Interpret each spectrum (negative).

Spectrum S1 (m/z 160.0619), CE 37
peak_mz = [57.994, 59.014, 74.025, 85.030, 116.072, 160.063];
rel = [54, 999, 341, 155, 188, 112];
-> Main product ions: 116.072 C5H10NO2-, 74.025 C2H4NO2-, 59.014 C2H3O2-. C6H10NO4-; most likely C6H11NO4 as [M-H]-. No structure assigned. Estimated probability 0.97. Observed at 3396 s.
Ranked candidates for C6H11NO4 [M-H]-: 4-[acetyl(hydroxy)amino]butanoic acid, CC(=O)N(O)CCCC(=O)O 0.26; not listed 0.74

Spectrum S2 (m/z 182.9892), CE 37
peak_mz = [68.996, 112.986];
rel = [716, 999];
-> Assigned ions: 112.986 C2F3O2-, 68.996 CF3-. The ion is C3HF6O2-. Estimated probability 1.00. Observed at 3399 s.

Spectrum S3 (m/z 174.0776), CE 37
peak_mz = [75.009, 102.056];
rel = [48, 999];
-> Assigned ions: 102.056 C4H8NO2-, 75.009 C2H3O3-. C7H12NO4-; most likely C7H13NO4 as [M-H]-. No structure assigned. Estimated probability 0.98. Observed at 3407 s.

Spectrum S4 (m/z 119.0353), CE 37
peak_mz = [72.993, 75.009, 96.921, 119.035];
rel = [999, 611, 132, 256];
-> Fragment formulas: 75.009 C2H3O3-, 72.993 C2HO3-. The ion is C4H7O4-. Estimated probability 1.00. Observed at 3408 s.

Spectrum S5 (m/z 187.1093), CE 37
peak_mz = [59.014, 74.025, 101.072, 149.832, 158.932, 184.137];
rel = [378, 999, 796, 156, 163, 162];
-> Assigned ions: 101.072 C4H9N2O-, 74.025 C2H4NO2-, 59.014 C2H3O2-. C8H15N2O3-; most likely C8H16N2O3 as [M-H]-. No structure assigned. Estimated probability 0.97. Observed at 3410 s.

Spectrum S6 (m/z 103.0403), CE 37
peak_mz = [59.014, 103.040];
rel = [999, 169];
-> The ion is C4H7O3-. Estimated probability 1.00. Observed at 3411 s.

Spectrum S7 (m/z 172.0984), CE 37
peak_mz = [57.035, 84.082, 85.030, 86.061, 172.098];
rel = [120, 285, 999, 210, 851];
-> Fragments: 86.061 C4H8NO-, 85.030 C4H5O2-, 84.082 C5H10N-, 57.035 C3H5O-. The ion is C8H14NO3-. Estimated probability 1.00. Observed at 3413 s.

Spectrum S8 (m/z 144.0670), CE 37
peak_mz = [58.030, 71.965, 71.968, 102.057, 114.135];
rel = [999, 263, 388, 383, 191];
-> Assigned ions: 102.057 C4H8NO2-, 58.030 C2H4NO-. C6H10NO3-; most likely C6H11NO3 as [M-H]-. No structure assigned. Likely class: Carboxylic acids and derivatives. Estimated probability 0.96. Observed at 3418 s.
Ranked candidates for C6H11NO3 [M-H]-: 4-acetamidobutanoate, CC(=O)NCCCC(=O)O 0.16; 2-acetamidobutanoic acid, CCC(NC(C)=O)C(=O)O 0.10; 3-acetamidobutanoic acid, CC(=O)NC(C)CC(=O)O 0.06; N-acetyl-2-methylalanine, CC(=O)NC(C)(C)C(=O)O 0.03; not listed 0.65

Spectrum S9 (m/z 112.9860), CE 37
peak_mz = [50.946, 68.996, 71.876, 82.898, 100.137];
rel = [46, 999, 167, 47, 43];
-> C2F3O2-; most likely C2HF3O2 as [M-H]-. No structure assigned. Likely class: Carboxylic acids and derivatives. Estimated probability 0.97. Observed at 3419 s.
Ranked candidates for C2HF3O2 [M-H]-: Trifluoroacetic acid, O=C(O)C(F)(F)F 0.49; 2,2-difluoro-2-hydroxyacetyl fluoride, O=C(F)C(O)(F)F 0.11; 3,3,4-trifluorodioxetane, FC1OOC1(F)F 0.05; not listed 0.35

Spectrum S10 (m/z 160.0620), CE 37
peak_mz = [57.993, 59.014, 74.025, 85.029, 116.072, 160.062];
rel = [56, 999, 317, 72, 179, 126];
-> Fragments: 74.025 C2H4NO2-, 59.014 C2H3O2-. C6H10NO4-; most likely C6H11NO4 as [M-H]-. No structure assigned. Estimated probability 0.97. Observed at 3420 s.
Ranked candidates for C6H11NO4 [M-H]-: 4-[acetyl(hydroxy)amino]butanoic acid, CC(=O)N(O)CCCC(=O)O 0.26; not listed 0.74

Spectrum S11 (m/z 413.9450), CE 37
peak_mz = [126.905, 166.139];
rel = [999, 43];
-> No annotation. Observed at 3426 s.

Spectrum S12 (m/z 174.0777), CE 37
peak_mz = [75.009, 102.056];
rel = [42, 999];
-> Peaks explained: 102.056 C4H8NO2-, 75.009 C2H3O3-. C7H12NO4-; most likely C7H13NO4 as [M-H]-. No structure assigned. Estimated probability 0.98. Observed at 3432 s.

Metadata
Species: Mus musculus
Mass spectrometer: Thermo Q Exactive Plus Orbitrap
Study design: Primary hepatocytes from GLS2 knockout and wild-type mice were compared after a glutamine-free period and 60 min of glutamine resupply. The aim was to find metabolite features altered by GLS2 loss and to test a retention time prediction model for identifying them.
Material: primary hepatocytes
Time: 60 min after glutamine
Genotype: wild type
Treatment: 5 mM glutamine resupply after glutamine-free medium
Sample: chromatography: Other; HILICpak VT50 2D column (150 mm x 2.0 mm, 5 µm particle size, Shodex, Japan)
Project: GLS2KO vs WT mouse hepatocytes
Accession: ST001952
